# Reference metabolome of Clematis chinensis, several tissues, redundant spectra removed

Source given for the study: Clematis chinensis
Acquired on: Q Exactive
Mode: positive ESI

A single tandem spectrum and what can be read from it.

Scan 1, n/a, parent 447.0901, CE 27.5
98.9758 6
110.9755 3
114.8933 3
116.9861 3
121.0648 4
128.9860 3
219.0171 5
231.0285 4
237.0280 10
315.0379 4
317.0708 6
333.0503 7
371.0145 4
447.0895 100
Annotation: Unknown.
